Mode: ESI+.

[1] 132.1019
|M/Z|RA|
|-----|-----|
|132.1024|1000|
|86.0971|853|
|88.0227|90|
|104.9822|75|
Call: Likely formula C6H13NO2 ([M+H]+, ion C6H14NO2+). Likely class: Carboxylic acids and derivatives. Estimated probability 0.97. Retention 7.2 min.
Fragment ions: 86.0971 C5H12N+ (CH2O2 lost); 132.1024 C6H14NO2+ precursor
Structure candidates for C6H13NO2 [M+H]+, most likely first: 0.30 Isoleucine, CCC(C)C(N)C(=O)O; 0.05 Leucine, CC(C)CC(N)C(=O)O; 0.65 not listed

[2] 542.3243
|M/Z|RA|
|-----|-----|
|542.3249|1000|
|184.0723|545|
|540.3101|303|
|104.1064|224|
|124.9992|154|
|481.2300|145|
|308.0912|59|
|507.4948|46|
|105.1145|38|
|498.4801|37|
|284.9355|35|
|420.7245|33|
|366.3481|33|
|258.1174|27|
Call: Lipid: LPC 20:5 (C28H48NO7P, [M+H]+). Retention 7.9 min.
Fragment ions: 104.1064 C5H14NO+; 124.9992 C2H6O4P+; 184.0723 C5H15NO4P+; 542.3249 C28H49NO7P+ precursor

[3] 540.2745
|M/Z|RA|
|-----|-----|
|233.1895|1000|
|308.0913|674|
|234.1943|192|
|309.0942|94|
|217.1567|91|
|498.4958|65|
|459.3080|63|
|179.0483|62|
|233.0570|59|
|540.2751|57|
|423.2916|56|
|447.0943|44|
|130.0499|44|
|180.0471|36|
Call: Likely formula C26H41N3O7S ([M+H]+, ion C26H42N3O7S+). Likely class: Carboxylic acids and derivatives. Estimated probability 0.92. Retention 6.3 min.
Fragment ions: 130.0499 C5H8NO3+; 233.1895 C16H25O+; 308.0913 C10H18N3O6S+; 540.2751 C26H42N3O7S+ precursor

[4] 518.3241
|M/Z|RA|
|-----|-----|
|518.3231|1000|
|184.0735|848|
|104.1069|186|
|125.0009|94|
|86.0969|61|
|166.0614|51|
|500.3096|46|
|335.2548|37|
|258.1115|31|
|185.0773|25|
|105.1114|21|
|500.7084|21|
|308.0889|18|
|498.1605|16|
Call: LPC 18:3, C26H48NO7P, [M+H]+; lysophosphatidylcholine by its class-specific fragments. Retention 7.9 min.
Fragment ions: 86.0969 C5H12N+; 104.1069 C5H14NO+; 184.0735 C5H15NO4P+; 500.3096 C26H47NO6P+ (H2O lost); 518.3231 C26H49NO7P+ precursor

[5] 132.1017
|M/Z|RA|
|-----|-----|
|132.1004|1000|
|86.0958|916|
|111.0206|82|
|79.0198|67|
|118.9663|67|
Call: Likely formula C6H13NO2 ([M+H]+, ion C6H14NO2+). Likely class: Carboxylic acids and derivatives. Estimated probability 0.98. Retention 7.8 min.
Fragment ions: 86.0958 C5H12N+ (CH2O2 lost); 132.1004 C6H14NO2+ precursor
Structure candidates for C6H13NO2 [M+H]+, most likely first: 0.30 Isoleucine, CCC(C)C(N)C(=O)O; 0.05 Leucine, CC(C)CC(N)C(=O)O; 0.65 not listed

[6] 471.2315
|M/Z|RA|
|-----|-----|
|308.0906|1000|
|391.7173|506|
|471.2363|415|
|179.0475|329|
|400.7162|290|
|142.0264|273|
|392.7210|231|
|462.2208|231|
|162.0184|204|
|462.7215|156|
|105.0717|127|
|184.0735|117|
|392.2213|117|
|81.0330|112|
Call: No confident match or formula. Retention 7.9 min.

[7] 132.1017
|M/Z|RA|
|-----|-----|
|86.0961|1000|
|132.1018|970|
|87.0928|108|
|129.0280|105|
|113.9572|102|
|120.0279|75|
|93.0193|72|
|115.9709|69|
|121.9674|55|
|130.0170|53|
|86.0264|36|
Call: Likely formula C6H13NO2 ([M+H]+, ion C6H14NO2+). Likely class: Carboxylic acids and derivatives. Estimated probability 0.99. Retention 6.7 min.
Fragment ions: 86.0961 C5H12N+ (CH2O2 lost); 132.1018 C6H14NO2+ precursor
Structure candidates for C6H13NO2 [M+H]+, most likely first: 0.19 Leucine, CC(C)CC(N)C(=O)O; 0.05 Isoleucine, CCC(C)C(N)C(=O)O; 0.76 not listed

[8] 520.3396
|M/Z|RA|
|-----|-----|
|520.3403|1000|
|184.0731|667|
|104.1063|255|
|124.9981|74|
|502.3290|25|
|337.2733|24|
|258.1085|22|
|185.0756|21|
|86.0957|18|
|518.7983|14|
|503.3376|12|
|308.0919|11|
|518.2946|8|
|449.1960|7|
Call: Lipid: LPC 18:2 (C26H50NO7P, [M+H]+). Retention 8.3 min.
Fragment ions: 104.1063 C5H14NO+; 184.0731 C5H15NO4P+; 520.3403 C26H51NO7P+ precursor

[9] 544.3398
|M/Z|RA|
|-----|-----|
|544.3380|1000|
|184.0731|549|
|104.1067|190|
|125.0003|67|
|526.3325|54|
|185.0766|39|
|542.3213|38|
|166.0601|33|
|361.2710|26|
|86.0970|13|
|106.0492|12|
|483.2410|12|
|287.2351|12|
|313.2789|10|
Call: Level 3: LPC 20:4 | C28H50NO7P | [M+H]+. Retention 8.3 min.
Fragment ions: 104.1067 C5H14NO+; 125.0003 C2H6O4P+; 184.0731 C5H15NO4P+; 361.2710 C23H37O3+ (C5H14NO4P lost); 544.3380 C28H51NO7P+ precursor

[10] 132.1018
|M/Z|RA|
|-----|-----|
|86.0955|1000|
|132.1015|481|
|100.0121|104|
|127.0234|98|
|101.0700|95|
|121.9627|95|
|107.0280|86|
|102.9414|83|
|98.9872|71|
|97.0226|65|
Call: Likely formula C6H13NO2 ([M+H]+, ion C6H14NO2+). Likely class: Carboxylic acids and derivatives. Estimated probability 0.99. Retention 7.2 min.
Fragment ions: 86.0955 C5H12N+ (CH2O2 lost); 132.1015 C6H14NO2+ precursor
Structure candidates for C6H13NO2 [M+H]+, most likely first: 0.18 Isoleucine, CCC(C)C(N)C(=O)O; 0.05 Leucine, CC(C)CC(N)C(=O)O; 0.77 not listed

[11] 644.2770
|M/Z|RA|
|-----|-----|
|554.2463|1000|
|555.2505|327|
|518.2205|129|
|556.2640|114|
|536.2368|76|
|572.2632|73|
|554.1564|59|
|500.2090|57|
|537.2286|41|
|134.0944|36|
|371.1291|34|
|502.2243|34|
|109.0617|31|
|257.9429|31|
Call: No confident match or formula. Retention 6.0 min.

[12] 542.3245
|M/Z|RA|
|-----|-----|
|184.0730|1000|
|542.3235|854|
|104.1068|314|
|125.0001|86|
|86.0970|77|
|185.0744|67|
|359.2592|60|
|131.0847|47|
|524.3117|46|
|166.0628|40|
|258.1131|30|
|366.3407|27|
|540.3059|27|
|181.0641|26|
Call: lysophosphatidylcholine; LPC 20:5; C28H48NO7P; [M+H]+. Double-bond position and branching are not determined. Retention 7.8 min.
Fragment ions: 86.0970 C5H12N+; 104.1068 C5H14NO+; 125.0001 C2H6O4P+; 131.0847 C10H11+; 184.0730 C5H15NO4P+; 359.2592 C23H35O3+ (C5H14NO4P lost); 524.3117 C28H47NO6P+ (H2O lost); 542.3235 C28H49NO7P+ precursor

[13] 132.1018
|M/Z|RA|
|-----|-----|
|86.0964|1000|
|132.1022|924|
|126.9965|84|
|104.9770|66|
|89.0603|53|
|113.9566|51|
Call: Likely formula C6H13NO2 ([M+H]+, ion C6H14NO2+). Likely class: Carboxylic acids and derivatives. Estimated probability 0.98. Retention 7.8 min.
Fragment ions: 86.0964 C5H12N+ (CH2O2 lost); 89.0603 C4H9O2+ (C2H5N lost); 132.1022 C6H14NO2+ precursor
Structure candidates for C6H13NO2 [M+H]+, most likely first: 0.30 Isoleucine, CCC(C)C(N)C(=O)O; 0.05 Leucine, CC(C)CC(N)C(=O)O; 0.65 not listed

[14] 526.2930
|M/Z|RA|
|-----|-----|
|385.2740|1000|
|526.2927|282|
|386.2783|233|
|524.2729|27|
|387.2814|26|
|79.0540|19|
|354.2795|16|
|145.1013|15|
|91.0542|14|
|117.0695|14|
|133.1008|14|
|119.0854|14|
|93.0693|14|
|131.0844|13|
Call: Fragments are those of a lysophosphatidylethanolamine. Mass fits LPE 22:6, C27H44NO7P, as [M+H]+. Retention 8.1 min.
Fragment ions: 385.2740 C25H37O3+ (C2H8NO4P lost); 526.2927 C27H45NO7P+ precursor

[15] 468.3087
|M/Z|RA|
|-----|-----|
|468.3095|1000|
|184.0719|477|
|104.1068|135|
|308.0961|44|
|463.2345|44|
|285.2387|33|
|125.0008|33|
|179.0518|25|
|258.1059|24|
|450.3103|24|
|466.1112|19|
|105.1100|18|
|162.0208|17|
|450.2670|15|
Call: [M+H]+ of LPC 14:0, C22H46NO7P (rule-based lipid annotation). Retention 7.7 min.
Fragment ions: 104.1068 C5H14NO+; 184.0719 C5H15NO4P+; 468.3095 C22H47NO7P+ precursor

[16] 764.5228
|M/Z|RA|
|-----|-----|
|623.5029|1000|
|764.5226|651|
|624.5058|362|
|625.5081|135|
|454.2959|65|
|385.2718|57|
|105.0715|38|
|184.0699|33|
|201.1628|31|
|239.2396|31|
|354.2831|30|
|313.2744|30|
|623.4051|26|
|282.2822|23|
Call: phosphatidylethanolamine; PE 38:6; C43H74NO8P; [M+H]+. Retention 8.4 min.
Fragment ions: 454.2959 C28H40NO4+; 623.5029 C41H67O4+ (C2H8NO4P lost); 764.5226 C43H75NO8P+ precursor

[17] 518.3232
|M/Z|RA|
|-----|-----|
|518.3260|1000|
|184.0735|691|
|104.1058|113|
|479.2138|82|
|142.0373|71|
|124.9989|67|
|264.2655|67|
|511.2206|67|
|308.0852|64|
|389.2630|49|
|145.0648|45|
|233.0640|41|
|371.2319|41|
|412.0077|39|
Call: Level 3: LPC 18:3 | C26H48NO7P | [M+H]+. Retention 7.8 min.
Fragment ions: 104.1058 C5H14NO+; 124.9989 C2H6O4P+; 145.0648 C10H9O+; 184.0735 C5H15NO4P+; 371.2319 C20H36O4P+ (C6H13NO3 lost); 518.3260 C26H49NO7P+ precursor

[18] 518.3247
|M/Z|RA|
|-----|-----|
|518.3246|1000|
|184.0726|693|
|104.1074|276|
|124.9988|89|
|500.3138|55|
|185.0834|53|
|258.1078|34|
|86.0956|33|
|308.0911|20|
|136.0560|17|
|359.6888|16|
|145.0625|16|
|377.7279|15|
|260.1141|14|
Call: LPC 18:3, C26H48NO7P, [M+H]+; lysophosphatidylcholine by its class-specific fragments. Retention 7.9 min.
Fragment ions: 86.0956 C5H12N+; 104.1074 C5H14NO+; 124.9988 C2H6O4P+; 184.0726 C5H15NO4P+; 500.3138 C26H47NO6P+ (H2O lost); 518.3246 C26H49NO7P+ precursor

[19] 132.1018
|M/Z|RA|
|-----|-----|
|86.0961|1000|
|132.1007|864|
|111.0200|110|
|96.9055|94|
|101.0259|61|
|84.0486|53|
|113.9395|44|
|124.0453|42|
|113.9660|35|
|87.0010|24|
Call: Likely formula C6H13NO2 ([M+H]+, ion C6H14NO2+). Likely class: Carboxylic acids and derivatives. Estimated probability 0.98. Retention 7.8 min.
Fragment ions: 86.0961 C5H12N+ (CH2O2 lost); 132.1007 C6H14NO2+ precursor
Structure candidates for C6H13NO2 [M+H]+, most likely first: 0.19 Isoleucine, CCC(C)C(N)C(=O)O; 0.05 Leucine, CC(C)CC(N)C(=O)O; 0.76 not listed

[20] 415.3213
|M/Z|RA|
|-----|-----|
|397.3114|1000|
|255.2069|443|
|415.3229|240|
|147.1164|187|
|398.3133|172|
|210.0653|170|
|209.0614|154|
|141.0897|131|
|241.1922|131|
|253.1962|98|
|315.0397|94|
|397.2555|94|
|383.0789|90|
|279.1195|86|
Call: Ion formula C27H43O3+; adduct and structure open. Likely class: Steroids and steroid derivatives. Estimated probability 0.96. Retention 7.0 min.
Fragment ions: 141.0897 C8H13O2+; 147.1164 C11H15+; 253.1962 C19H25+ (C8H18O3 lost); 397.3114 C27H41O2+ (H2O lost); 415.3229 C27H43O3+ precursor

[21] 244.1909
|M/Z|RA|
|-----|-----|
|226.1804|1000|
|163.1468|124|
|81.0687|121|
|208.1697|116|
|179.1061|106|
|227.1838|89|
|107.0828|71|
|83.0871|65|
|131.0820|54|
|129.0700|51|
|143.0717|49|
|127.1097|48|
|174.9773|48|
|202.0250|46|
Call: Likely formula C13H25NO3 ([M+H]+, ion C13H26NO3+). Estimated probability 0.98. Retention 6.0 min.
Fragment ions: 81.0687 C6H9+ (C7H17NO3 lost); 129.0700 C10H9+ (C3H17NO3 lost); 163.1468 C12H19+ (CH7NO3 lost); 208.1697 C13H22NO+ (2 H2O lost); 226.1804 C13H24NO2+ (H2O lost)
Structure candidates for C13H25NO3 [M+H]+, most likely first: 0.42 N-Undecanoylglycine, CCCCCCCCCCC(=O)NCC(=O)O; 0.58 not listed

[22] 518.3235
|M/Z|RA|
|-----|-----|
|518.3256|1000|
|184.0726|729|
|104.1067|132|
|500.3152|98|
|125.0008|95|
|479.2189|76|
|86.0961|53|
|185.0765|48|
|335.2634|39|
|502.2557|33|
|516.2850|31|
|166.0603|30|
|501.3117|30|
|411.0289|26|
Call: Level 3: LPC 18:3 | C26H48NO7P | [M+H]+. Retention 7.8 min.
Fragment ions: 86.0961 C5H12N+; 104.1067 C5H14NO+; 184.0726 C5H15NO4P+; 500.3152 C26H47NO6P+ (H2O lost); 518.3256 C26H49NO7P+ precursor

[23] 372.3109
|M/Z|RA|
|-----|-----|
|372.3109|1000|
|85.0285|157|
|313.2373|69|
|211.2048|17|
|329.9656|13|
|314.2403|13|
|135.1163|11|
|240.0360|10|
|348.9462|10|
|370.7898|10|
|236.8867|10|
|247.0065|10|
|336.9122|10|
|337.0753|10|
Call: Ion formula C21H42NO4+; adduct and structure open. Likely class: Fatty Acyls. Estimated probability 0.99. Retention 8.0 min.
Fragment ions: 85.0285 C4H5O2+; 135.1163 C10H15+; 211.2048 C14H27O+ (C7H15NO3 lost); 313.2373 C18H33O4+ (C3H9N lost); 372.3109 C21H42NO4+ precursor

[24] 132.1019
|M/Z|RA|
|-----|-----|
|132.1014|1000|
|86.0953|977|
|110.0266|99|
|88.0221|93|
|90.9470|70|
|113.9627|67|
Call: Likely formula C6H13NO2 ([M+H]+, ion C6H14NO2+). Likely class: Carboxylic acids and derivatives. Estimated probability 0.96. Retention 6.1 min.
Fragment ions: 86.0953 C5H12N+ (CH2O2 lost); 132.1014 C6H14NO2+ precursor
Structure candidates for C6H13NO2 [M+H]+, most likely first: 0.30 Isoleucine, CCC(C)C(N)C(=O)O; 0.04 Leucine, CC(C)CC(N)C(=O)O; 0.66 not listed

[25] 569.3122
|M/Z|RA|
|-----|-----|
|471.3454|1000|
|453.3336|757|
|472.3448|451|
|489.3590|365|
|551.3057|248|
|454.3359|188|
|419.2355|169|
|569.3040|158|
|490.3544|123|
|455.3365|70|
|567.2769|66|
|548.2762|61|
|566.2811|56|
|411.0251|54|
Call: Likely formula C28H50O8S ([M+Na]+, ion C28H50NaO8S+). Likely class: Steroids and steroid derivatives. Estimated probability 0.91. Retention 7.0 min.
Fragment ions: 453.3336 C25H50NaO3S+ (C3O5 lost); 471.3454 C28H48NaO4+ (H2O4S lost)

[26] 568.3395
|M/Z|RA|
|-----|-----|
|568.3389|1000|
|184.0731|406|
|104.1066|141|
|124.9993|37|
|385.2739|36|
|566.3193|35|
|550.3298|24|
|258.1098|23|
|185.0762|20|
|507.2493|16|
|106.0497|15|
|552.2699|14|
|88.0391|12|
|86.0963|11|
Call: Level 3: LPC 22:6 | C30H50NO7P | [M+H]+. Retention 8.3 min.
Fragment ions: 104.1066 C5H14NO+; 124.9993 C2H6O4P+; 184.0731 C5H15NO4P+; 258.1098 C8H21NO6P+; 385.2739 C25H37O3+ (C5H14NO4P lost); 550.3298 C30H49NO6P+ (H2O lost); 568.3389 C30H51NO7P+ precursor

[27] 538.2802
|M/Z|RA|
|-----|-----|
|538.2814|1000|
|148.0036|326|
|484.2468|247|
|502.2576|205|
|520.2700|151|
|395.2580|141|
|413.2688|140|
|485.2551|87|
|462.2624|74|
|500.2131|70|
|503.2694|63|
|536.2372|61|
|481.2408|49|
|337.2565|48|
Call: C26H45NO7S, [M+Na]+: Taurocholic acid or an isomer (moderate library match). O=S(=O)(O)CCNC(=O)CCC(C)C1CCC2C3C(O)CC4CC(O)CCC4(C)C3CC(O)C12C The isomer CC(CCC(=O)NCCS(=O)(=O)O)C1C(O)CC2C3C(O)CC4CC(O)CCC4(C)C3CCC21C fits about as well. (Steroids and steroid derivatives). Retention 5.9 min.
Fragment ions: 395.2580 C21H40NaO3S+ (C5H5NO4 lost); 462.2624 C24H41NNaO4S+ (C2H4O3 lost); 520.2700 C26H43NNaO6S+ (H2O lost); 538.2814 C26H45NNaO7S+ precursor

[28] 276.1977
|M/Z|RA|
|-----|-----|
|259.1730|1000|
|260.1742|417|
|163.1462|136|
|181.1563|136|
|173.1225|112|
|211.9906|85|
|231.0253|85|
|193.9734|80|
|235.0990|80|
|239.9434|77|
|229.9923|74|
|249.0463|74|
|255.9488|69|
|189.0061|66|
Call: Not annotated. Retention 6.6 min.

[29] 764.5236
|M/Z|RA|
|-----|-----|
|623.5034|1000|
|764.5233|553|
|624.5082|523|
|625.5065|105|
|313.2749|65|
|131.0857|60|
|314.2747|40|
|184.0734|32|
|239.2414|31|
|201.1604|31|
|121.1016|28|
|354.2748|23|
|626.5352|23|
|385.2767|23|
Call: Lipid: PE 38:6 (C43H74NO8P, [M+H]+). Retention 8.2 min.
Fragment ions: 131.0857 C10H11+; 313.2749 C19H37O3+; 623.5034 C41H67O4+ (C2H8NO4P lost); 624.5082 C37H71NO4P+ (C6H4O4 lost); 764.5233 C43H75NO8P+ precursor

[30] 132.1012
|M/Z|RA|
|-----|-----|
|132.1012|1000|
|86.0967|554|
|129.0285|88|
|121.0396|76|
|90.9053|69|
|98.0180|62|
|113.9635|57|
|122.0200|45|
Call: Likely formula C6H13NO2 ([M+H]+, ion C6H14NO2+). Likely class: Carboxylic acids and derivatives. Estimated probability 0.96. Retention 6.7 min.
Fragment ions: 86.0967 C5H12N+ (CH2O2 lost); 132.1012 C6H14NO2+ precursor
Structure candidates for C6H13NO2 [M+H]+, most likely first: 0.18 Isoleucine, CCC(C)C(N)C(=O)O; 0.04 Leucine, CC(C)CC(N)C(=O)O; 0.78 not listed

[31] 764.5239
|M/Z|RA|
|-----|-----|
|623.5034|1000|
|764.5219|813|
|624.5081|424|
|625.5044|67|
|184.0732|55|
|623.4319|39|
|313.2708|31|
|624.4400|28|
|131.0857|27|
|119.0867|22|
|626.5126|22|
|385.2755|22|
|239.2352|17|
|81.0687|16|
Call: Ion formula C43H75NO8P+; adduct and structure open. Likely class: Glycerophospholipids. Estimated probability 0.99. Retention 8.4 min.
Fragment ions: 184.0732 C5H15NO4P+; 623.5034 C41H67O4+ (C2H8NO4P lost); 764.5219 C43H75NO8P+ precursor

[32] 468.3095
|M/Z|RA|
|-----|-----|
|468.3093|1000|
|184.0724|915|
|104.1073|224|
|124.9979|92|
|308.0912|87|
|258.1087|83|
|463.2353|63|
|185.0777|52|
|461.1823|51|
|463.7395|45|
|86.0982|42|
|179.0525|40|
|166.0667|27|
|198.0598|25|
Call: LPC 14:0, C22H46NO7P, [M+H]+; lysophosphatidylcholine by its class-specific fragments. Retention 7.7 min.
Fragment ions: 104.1073 C5H14NO+; 184.0724 C5H15NO4P+; 258.1087 C8H21NO6P+; 468.3093 C22H47NO7P+ precursor

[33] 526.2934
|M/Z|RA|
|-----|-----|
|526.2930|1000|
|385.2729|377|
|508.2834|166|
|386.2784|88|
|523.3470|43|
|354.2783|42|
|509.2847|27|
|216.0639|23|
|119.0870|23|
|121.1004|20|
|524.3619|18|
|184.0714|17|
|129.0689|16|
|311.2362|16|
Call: lysophosphatidylethanolamine; LPE 22:6; C27H44NO7P; [M+H]+. Retention 8.2 min.
Fragment ions: 121.1004 C9H13+; 129.0689 C10H9+; 311.2362 C22H31O+; 385.2729 C25H37O3+ (C2H8NO4P lost); 508.2834 C27H43NO6P+ (H2O lost); 526.2930 C27H45NO7P+ precursor

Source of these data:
Organism or sample type: Mus musculus
Instrument: maXis
Study design: Untargeted metabolomics of mouse tissues (feces, cecum, small and fetal intestine, placenta, brain) in a murine model of autism. Dams were given Streptococcus or saline, and PIC or saline control treatments, and offspring and maternal samples were profiled.
Study: CalTech murine model autism study
